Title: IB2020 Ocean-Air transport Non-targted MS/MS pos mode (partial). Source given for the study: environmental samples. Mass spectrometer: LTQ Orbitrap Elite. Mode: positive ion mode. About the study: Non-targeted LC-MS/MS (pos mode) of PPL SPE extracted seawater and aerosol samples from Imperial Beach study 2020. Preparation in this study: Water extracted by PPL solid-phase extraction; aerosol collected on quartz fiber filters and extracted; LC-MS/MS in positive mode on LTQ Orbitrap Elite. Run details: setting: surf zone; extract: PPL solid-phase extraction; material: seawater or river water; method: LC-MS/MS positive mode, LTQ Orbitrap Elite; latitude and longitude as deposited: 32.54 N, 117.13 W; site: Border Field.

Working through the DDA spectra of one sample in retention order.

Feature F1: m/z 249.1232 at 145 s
249.123   10000 "C13H17N2O3+ (precursor)"
231.112   9199 "C13H15N2O2+ loss of H2O"
Interpretation: The ion is C13H17N2O3+.

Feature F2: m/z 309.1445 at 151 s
309.144   10000 "C15H21N2O5+ (precursor)"
291.133   2303 "C15H19N2O4+ loss of H2O"
291.097   1429
292.082   511
292.117   460 "C15H18NO5+ loss of NH3"
247.143   380 "C14H19N2O2+ loss of CH2O3"
273.123   358
277.118   339 "C14H17N2O4+ loss of CH4O"
263.139   330 "C14H19N2O3+ loss of CH2O2"
265.154   307 "C14H21N2O3+ loss of CO2"
263.106   299
264.122   256 "C14H18NO4+ loss of CH3NO"
273.089   234
261.007   215
120.080   177 "C8H10N+"
246.112   170 "C14H16NO3+ loss of CH5NO2"
124.075   163 "C7H10NO+"
274.106   158 "C15H16NO4+ loss of H2O + NH3"
Interpretation: The ion is C15H21N2O5+.

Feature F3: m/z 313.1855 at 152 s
133.085   10000 "C6H13O3+"
89.059   7715 "C4H9O2+"
313.181   3049 "C13H29O8+ (precursor)"
145.085   2549 "C7H13O3+"
101.059   1991 "C5H9O2+"
151.096   1108 "C6H15O4+"
107.070   1020 "C4H11O3+"
295.131   801
163.096   510 "C7H15O4+"
172.029   497
87.044   487 "C4H7O2+"
Interpretation: Ion C13H29O8+, likely [M+H]+ of C13H28O8; structure open. Class: Glycerolipids.

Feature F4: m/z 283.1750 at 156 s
89.059   10000 "C4H9O2+ from *CCOCCO"
133.085   7104 "C6H13O3+ from *CCOCCOCCO"
177.112   1164 "C8H17O4+ from *CCOCCOCCOCCO"
107.070   692
283.175   670 "C12H27O7+ (precursor)"
Interpretation: C12H26O7, seen as [M+H]+. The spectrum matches Hexaethylene glycol, OCCOCCOCCOCCOCCOCCO (MSI level 2). (Organic oxygen compounds > Organooxygen compounds)

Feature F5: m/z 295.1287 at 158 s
295.129   10000 "C14H19N2O5+ (precursor)"
277.118   2459 "C14H17N2O4+ loss of H2O"
166.086   1888 "C9H12NO2+"
120.080   1612 "C8H10N+"
176.056   1052
120.044   981 "C7H6NO+"
249.124   900
278.102   892 "C14H16NO5+ loss of NH3"
277.154   714
277.084   637
232.096   546 "C13H14NO3+ loss of CH5NO2"
150.077   545
267.099   404
235.110   391
251.138   370 "C13H19N2O3+ loss of CO2"
249.088   365
219.034   362
250.107   360 "C13H16NO4+ loss of CH3NO"
Interpretation: Ion C14H19N2O5+, likely [M+H]+ of C14H18N2O5; structure open. Class: Carboxylic acids and derivatives.
Candidates for C14H18N2O5 [M+H]+, with the chance of each: Glutamylphenylalanine, NC(CCC(=O)NC(Cc1ccccc1)C(=O)O)C(=O)O (35%); CC(=O)NC(CO)C(=O)NC(Cc1ccccc1)C(=O)O (10%); CCOC(=O)c1cccc(NC(=O)CCC(N)C(=O)O)c1 (in silico) (4%); other (51%)

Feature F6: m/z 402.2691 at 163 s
133.085   10000 "C6H13O3+"
89.059   6436 "C4H9O2+"
239.148   5547 "C10H23O6+"
357.212   3802
145.085   3789 "C7H13O3+"
101.059   3337 "C5H9O2+"
384.155   3133
202.107   2946 "C9H16NO4+"
195.122   2726 "C8H19O5+"
151.096   2220 "C6H15O4+"
177.112   2129 "C8H17O4+"
384.197   1456
385.141   1378
356.120   1278
251.150   1150
163.096   1147 "C7H15O4+"
358.135   951
207.123   912
Interpretation: The ion is C17H40NO9+.

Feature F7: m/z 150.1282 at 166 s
150.127   10000 "C10H16N+ (precursor)"
119.085   8486 "C9H11+ loss of CH5N"
91.054   6006 "C7H7+ loss of C3H9N"
Interpretation: The ion is C10H16N+.

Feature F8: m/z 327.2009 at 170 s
89.059   10000 "C4H9O2+"
101.059   8369 "C5H9O2+"
327.199   5381 "C14H31O8+ (precursor)"
133.085   5166 "C6H13O3+"
145.086   5029 "C7H13O3+"
163.096   2046 "C7H15O4+"
107.070   1741 "C4H11O3+"
103.075   1683 "C5H11O2+"
309.146   1382
99.043   1203 "C5H7O2+"
151.096   997 "C6H15O4+"
207.123   968
59.049   948 "C3H7O+"
119.069   940 "C5H11O3+"
309.113   912
147.101   855 "C7H15O3+"
87.044   786 "C4H7O2+"
57.033   784 "C3H5O+"
Interpretation: Ion C14H31O8+, likely [M+H]+ of C14H30O8; structure open.
Candidates for C14H30O8 [M+H]+, with the chance of each: heptaethylene glycol, OCCOCCOCCOCCOCCOCCOCCO (30%); COCCOCCOCC(O)COCCOCCOCCO (in silico) (3%); other (67%)

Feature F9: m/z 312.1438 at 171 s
266.138   10000 "C14H20NO4+ loss of CH2O2"
312.143   7021 "C15H22NO6+ (precursor)"
248.127   2213 "C14H18NO3+ loss of CH2O2 + H2O"
193.122   1785 "C12H17O2+"
267.141   1318
220.133   1190 "C13H18NO2+ loss of C2H4O4"
161.096   1072 "C11H13O+"
294.133   980 "C15H20NO5+ loss of H2O"
203.106   801 "C13H15O2+"
74.023   699 "C2H4NO2+"
126.054   569 "C6H8NO2+"
175.111   569 "C12H15O+"
198.076   504 "C9H12NO4+"
202.122   501 "C13H16NO+"
95.085   494 "C7H11+"
88.039   486 "C3H6NO2+"
191.106   485 "C12H15O2+"
230.117   446 "C14H16NO2+ loss of CH6O4"
Interpretation: C15H21NO6, seen as [M+H]+. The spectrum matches 3-Pyrrolidineacetic acid, 2-carboxy-4-[(1Z,3E,5R)-5-carboxy-1-methyl-1,3-hexadien-1-yl]-, (2S,3S,4S)-, C1NC(C(=O)O)C(CC(=O)O)C1C(C)=CC=CC(C)C(=O)O (MSI level 2). Compound class: Organic acids and derivatives / Carboxylic acids and derivatives.

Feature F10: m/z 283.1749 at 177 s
89.059   10000 "C4H9O2+ from *CCOCCO"
133.085   8193 "C6H13O3+ from *CCOCCOCCO"
283.171   1984 "C12H27O7+ (precursor)"
177.112   1475 "C8H17O4+ from *CCOCCOCCOCCO"
107.070   772
239.149   410 "C10H23O6+ loss of C2H4O"
Interpretation: C12H26O7, seen as [M+H]+. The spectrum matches Hexaethylene glycol, OCCOCCOCCOCCOCCOCCO (MSI level 2). (Organooxygen compounds)

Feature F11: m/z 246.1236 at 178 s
228.113   10000 "C13H14N3O+ loss of H2O"
204.113   4277 "C11H14N3O+ loss of C2H2O"
246.123   2107 "C13H16N3O2+ (precursor)"
104.049   785 "C7H6N+"
83.060   525 "C4H7N2+"
Interpretation: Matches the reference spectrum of 4-Acetamidoantipyrine. Formula C13H15N3O2, ion [M+H]+, structure CC(=O)Nc1c(C)n(C)n(-c2ccccc2)c1=O.

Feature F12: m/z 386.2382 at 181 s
103.038   10000 "C4H7O3+"
133.085   8198 "C6H13O3+"
89.059   5723 "C4H9O2+"
87.044   4956 "C4H7O2+"
131.070   2659 "C6H11O3+"
341.179   2316 "C14H29O9+ loss of C2H7N"
147.065   2157 "C6H11O4+"
177.111   1857 "C8H17O4+"
336.191   1735
175.096   1477 "C8H15O4+"
207.122   1395 "C9H19O5+"
163.095   1174 "C7H15O4+"
156.065   1094 "C7H10NO3+"
107.070   1034 "C4H11O3+"
235.116   889
191.092   863
369.143   781
350.122   692
Interpretation: Ion C16H36NO9+, likely [M+NH4]+ of C16H32O9; structure open.
Candidates for C16H32O9 [M+NH4]+, with the chance of each: CCOC(=O)COCCOCCOCCOCCOCCOCCO (14%); other (86%)

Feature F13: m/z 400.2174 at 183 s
103.038   10000 "C4H7O3+"
147.065   3318 "C6H11O4+"
400.219   2350 "C16H34NO10+ (precursor)"
133.085   1976 "C6H13O3+"
279.143   1783 "C12H23O7+"
235.117   1521 "C10H19O6+"
89.059   1416 "C4H9O2+"
191.091   1411 "C8H15O5+"
103.075   1304 "C5H11O2+"
207.122   1192 "C9H19O5+"
163.096   1027 "C7H15O4+"
309.153   1004 "C13H25O8+ loss of C3H9NO2"
87.043   854 "C4H7O2+"
104.042   731
131.070   641 "C6H11O3+"
147.101   546 "C7H15O3+"
354.191   497
107.070   479 "C4H11O3+"
Interpretation: Ion C16H34NO10+, likely [M+NH4]+ of C16H30O10; structure open. Class: Carboxylic acids and derivatives.
Candidates for C16H30O10 [M+NH4]+, with the chance of each: COC(=O)CCOCCOCCOCCOCCOCCOCC(=O)O (14%); CCOC(=O)COCCOCCOCCOCCOCCOCC(=O)O (in silico) (11%); other (75%)

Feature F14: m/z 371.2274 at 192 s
89.059   10000 "C4H9O2+"
133.085   8198 "C6H13O3+"
177.112   1329 "C8H17O4+"
134.089   1002
90.062   790
107.070   737 "C4H11O3+"
Interpretation: The ion is C16H35O9+. Class: Organooxygen compounds.

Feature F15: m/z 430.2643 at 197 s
103.039   10000 "C4H7O3+"
133.085   7949 "C6H13O3+"
89.059   6035 "C4H9O2+"
87.044   3267 "C4H7O2+"
177.112   2769 "C8H17O4+"
131.070   2312 "C6H11O3+"
147.065   2158 "C6H11O4+"
175.096   1312 "C8H15O4+"
163.096   1176 "C7H15O4+"
385.206   976 "C16H33O10+ loss of C2H7N"
235.117   864 "C10H19O6+"
207.122   828 "C9H19O5+"
107.070   779 "C4H11O3+"
191.091   769 "C8H15O5+"
219.122   457 "C10H19O5+"
134.089   449
103.075   410 "C5H11O2+"
Interpretation: Ion C18H40NO10+, likely [M+NH4]+ of C18H36O10; structure open.
Candidates for C18H36O10 [M+NH4]+, with the chance of each: CCOC(=O)COCCOCCOCCOCCOCCOCCOCCO (35%); COC(=O)CCOCCOCCOCCOCCOCCOCCOCCO (13%); other (52%)

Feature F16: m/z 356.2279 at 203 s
117.054   10000 "C5H9O3+"
356.223   2454 "C15H34NO8+ (precursor)"
133.085   2242 "C6H13O3+"
89.059   1951 "C4H9O2+"
311.167   1812
161.080   1214 "C7H13O4+"
177.111   1000 "C8H17O4+"
338.124   838
338.157   465
118.057   448
311.128   447
339.128   430
338.195   430
Interpretation: Ion C15H34NO8+, likely [M+NH4]+ of C15H30O8; structure open.
Candidates for C15H30O8 [M+NH4]+, with the chance of each: CCOCCOCCOCCOCCOCCOCC(=O)OC (30%); CCOC(=O)CCOCCOCCOCCOCCOCCO (4%); other (66%)

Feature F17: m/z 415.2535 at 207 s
89.059   10000 "C4H9O2+"
133.085   7896 "C6H13O3+"
177.112   1185 "C8H17O4+"
107.070   690 "C4H11O3+"
134.089   622
87.044   486 "C4H7O2+"
90.062   478
Interpretation: C18H38O10, [M+H]+: Nonaethylene glycol or an isomer (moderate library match). C(COCCOCCOCCOCCOCCOCCOCCO)OCCO

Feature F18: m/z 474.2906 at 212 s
103.038   10000 "C4H7O3+"
133.085   8877 "C6H13O3+"
89.059   6284 "C4H9O2+"
177.112   2595 "C8H17O4+"
87.044   2469 "C4H7O2+"
131.070   1921 "C6H11O3+"
147.065   1857 "C6H11O4+"
175.096   1433 "C8H15O4+"
235.117   766 "C10H19O6+"
107.070   757 "C4H11O3+"
163.096   687 "C7H15O4+"
207.122   668 "C9H19O5+"
191.091   627 "C8H15O5+"
134.089   486
429.232   453 "C18H37O11+ loss of C2H7N"
456.177   409
Interpretation: Ion C20H44NO11+, likely [M+NH4]+ of C20H40O11; structure open.
Candidates for C20H40O11 [M+NH4]+, with the chance of each: CCOC(=O)COCCOCCOCCOCCOCCOCCOCCOCCO (in silico) (19%); other (81%)

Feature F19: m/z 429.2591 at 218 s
411.248   10000 "C21H35N2O6+ loss of H2O"
393.237   7720 "C21H33N2O5+ loss of 2 H2O"
375.227   2686 "C21H31N2O4+ loss of 3 H2O"
429.253   2035 "C21H37N2O7+ (precursor)"
166.086   1515 "C9H12NO2+"
382.221   771 "C20H32NO6+ loss of CH5NO"
202.107   696 "C9H16NO4+"
192.138   690 "C12H18NO+"
357.215   589 "C21H29N2O3+ loss of H8O4"
184.096   584 "C9H14NO3+"
201.123   530 "C9H17N2O3+"
147.116   449 "C11H15+"
148.075   424 "C9H10NO+"
Interpretation: Ion C21H37N2O7+, likely [M+H]+ of C21H36N2O7; structure open.

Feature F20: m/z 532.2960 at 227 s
103.038   10000 "C4H7O3+"
147.065   1989 "C6H11O4+"
133.086   1455 "C6H13O3+"
89.059   958 "C4H9O2+"
103.075   890 "C5H11O2+"
235.117   822 "C10H19O6+"
207.122   686 "C9H19O5+"
131.070   679 "C6H11O3+"
87.044   651 "C4H7O2+"
163.096   596 "C7H15O4+"
191.091   592 "C8H15O5+"
147.101   468 "C7H15O3+"
177.112   408 "C8H17O4+"
104.042   404
514.222   402
Interpretation: Ion C22H46NO13+, likely [M+NH4]+ of C22H42O13; structure open. Class: Carboxylic acids and derivatives.
Candidates for C22H42O13 [M+NH4]+, with the chance of each: COC(=O)CCOCCOCCOCCOCCOCCOCCOCCOCCOCC(=O)O (21%); O=CCOCCOCCOCCOCCOCCOCCOCCOCCOCCOCC(=O)O (18%); COC(=O)COCCOCCOCCOCCOCCOCCOCCOCCOCC(=O)OC (6%); CC(=O)OCCOCCOCCOCCOCCOCCOCCOCCOCCOCC(=O)O (6%); other (49%)

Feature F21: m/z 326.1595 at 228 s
326.159   10000 "C16H24NO6+ (precursor)"
280.154   6191 "C15H22NO4+ loss of CH2O2"
248.128   2678 "C14H18NO3+ loss of C2H6O3"
203.106   2666 "C13H15O2+"
266.138   2162 "C14H20NO4+ loss of C2H4O2"
175.111   1868 "C12H15O+"
193.122   1664 "C12H17O2+"
294.133   1541 "C15H20NO5+ loss of CH4O"
95.085   1160 "C7H11+"
230.117   1156 "C14H16NO2+ loss of C2H8O4"
308.148   1155 "C16H22NO5+ loss of H2O"
202.122   1049 "C13H16NO+"
74.023   803
161.096   756 "C11H13O+"
221.117   754 "C13H17O3+"
155.106   707 "C9H15O2+"
165.091   688 "C10H13O2+"
220.133   606 "C13H18NO2+"
Interpretation: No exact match. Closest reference: 3-Pyrrolidineacetic acid, 2-carboxy-4-[(1Z,3E,5R)-5-carboxy-1-methyl-1,3-hexadien-1-yl]-, (2S,3S,4S)-, CC(=CC=CC(C)C(=O)O)C1CNC(C(=O)O)C1CC(=O)O ([M+H]+ 312.1442), shifted by +14.0157 (+CH2). Likely C16H23NO6, observed as [M+H]+. The link is tentative.

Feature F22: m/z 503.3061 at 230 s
89.059   10000 "C4H9O2+ from *CCOCCO"
133.085   7783 "C6H13O3+ from *CCOCCOCCO"
177.112   1207 "C8H17O4+ from *CCOCCOCCOCCO"
87.044   836 "C4H7O2+"
107.070   700 "C4H11O3+ from *OCCOCCO"
134.089   661
90.062   577
Interpretation: Level 2: undecaethylene glycol | C22H46O12 | [M+H]+ | OCCOCCOCCOCCOCCOCCOCCOCCOCCOCCOCCO

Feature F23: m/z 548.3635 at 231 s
133.085   10000 "C6H13O3+"
89.059   9312 "C4H9O2+"
177.112   2494 "C8H17O4+"
87.044   867 "C4H7O2+"
134.089   741
107.070   735 "C4H11O3+"
131.070   497 "C6H11O3+"
90.062   491
Interpretation: Ion C24H54NO12+, likely [M+NH4]+ of C24H50O12; structure open. Class: Organooxygen compounds.
Candidates for C24H50O12 [M+NH4]+, with the chance of each: CCOCCOCCOCCOCCOCCOCCOCCOCCOCCOCCOCCO (in silico) (13%); other (87%)

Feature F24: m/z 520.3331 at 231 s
133.086   10000 "C6H13O3+ from *CCOCCOCCO"
89.059   9141 "C4H9O2+ from *CCOCCO"
177.112   2297 "C8H17O4+ from *CCOCCOCCOCCO"
87.044   864 "C4H7O2+"
107.070   632
131.070   527 "C6H11O3+"
Interpretation: Putatively undecaethylene glycol (C22H46O12, [M+NH4]+): OCCOCCOCCOCCOCCOCCOCCOCCOCCOCCOCCO. (Organic oxygen compounds > Organooxygen compounds)

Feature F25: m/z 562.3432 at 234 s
103.038   10000 "C4H7O3+"
133.085   8184 "C6H13O3+"
89.059   6367 "C4H9O2+"
87.044   2250 "C4H7O2+"
177.112   2144 "C8H17O4+"
147.065   1838 "C6H11O4+"
131.070   1544 "C6H11O3+"
134.089   992
107.070   857 "C4H11O3+"
175.096   826 "C8H15O4+"
163.096   644 "C7H15O4+"
104.042   632
191.091   445 "C8H15O5+"
90.063   436
207.122   411 "C9H19O5+"
235.116   401 "C10H19O6+"
Interpretation: Ion C24H52NO13+, likely [M+NH4]+ of C24H48O13; structure open. Class: Carboxylic acids and derivatives.
Candidates for C24H48O13 [M+NH4]+, with the chance of each: CCOC(=O)COCCOCCOCCOCCOCCOCCOCCOCCOCCOCCO (in silico) (19%); COC(=O)CCOCCOCCOCCOCCOCCOCCOCCOCCOCCOCCO (3%); other (78%)

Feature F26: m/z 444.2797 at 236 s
117.054   10000 "C5H9O3+"
133.085   3621 "C6H13O3+"
89.059   2686 "C4H9O2+"
426.158   2407
161.080   1165 "C7H13O4+"
177.111   851 "C8H17O4+"
398.162   673
101.059   627 "C5H9O2+"
426.199   621
363.140   509
145.085   504 "C7H13O3+"
381.153   465
151.075   457 "C9H11O2+"
128.070   457
408.185   435
384.151   410
Interpretation: Ion C19H42NO10+, likely [M+NH4]+ of C19H38O10; structure open.
Candidates for C19H38O10 [M+NH4]+, with the chance of each: CCOC(=O)CCOCCOCCOCCOCCOCCOCCOCCO (32%); CCOCCOCCOCCOCCOCCOCCOCCOCC(=O)OC (30%); other (38%)

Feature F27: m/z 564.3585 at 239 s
133.085   10000 "C6H13O3+ from *CCOCCOCCO"
89.059   8203 "C4H9O2+ from *CCOCCO"
177.112   1722 "C8H17O4+ from *CCOCCOCCOCCO"
87.044   907 "C4H7O2+"
131.070   638 "C6H11O3+"
231.194   498 "C13H27O3+"
140.885   454
165.086   450
149.986   415
106.951   414
56.978   412
359.134   400
Interpretation: Best structure, with high confidence: dodecaethylene glycol, OCCOCCOCCOCCOCCOCCOCCOCCOCCOCCOCCOCCO (C24H50O13, [M+NH4]+).
Candidates for C24H50O13 [M+NH4]+, with the chance of each: dodecaethylene glycol, OCCOCCOCCOCCOCCOCCOCCOCCOCCOCCOCCOCCO (95%); other (5%)

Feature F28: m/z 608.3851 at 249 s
133.085   10000 "C6H13O3+"
89.059   9590 "C4H9O2+"
177.111   2279 "C8H17O4+"
87.044   1265 "C4H7O2+"
107.070   679
131.070   662
Interpretation: Tentative: HO-PEG13-OH (C26H54O14, [M+NH4]+), OCCOCCOCCOCCOCCOCCOCCOCCOCCOCCOCCOCCOCCO, or a close isomer.

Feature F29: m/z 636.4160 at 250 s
133.085   10000 "C6H13O3+"
89.059   9888 "C4H9O2+"
177.111   2037 "C8H17O4+"
87.043   1242 "C4H7O2+"
107.070   778 "C4H11O3+"
134.089   553
131.070   511 "C6H11O3+"
Interpretation: Ion C28H62NO14+, likely [M+NH4]+ of C28H58O14; structure open. Class: Organooxygen compounds.
Candidates for C28H58O14 [M+NH4]+, with the chance of each: CCOCCOCCOCCOCCOCCOCCOCCOCCOCCOCCOCCOCCOCCO (19%); OCCOCCOCCOCCOCCOCCOCCCCOCCOCCOCCOCCOCCOCCO (in silico) (13%); other (68%)
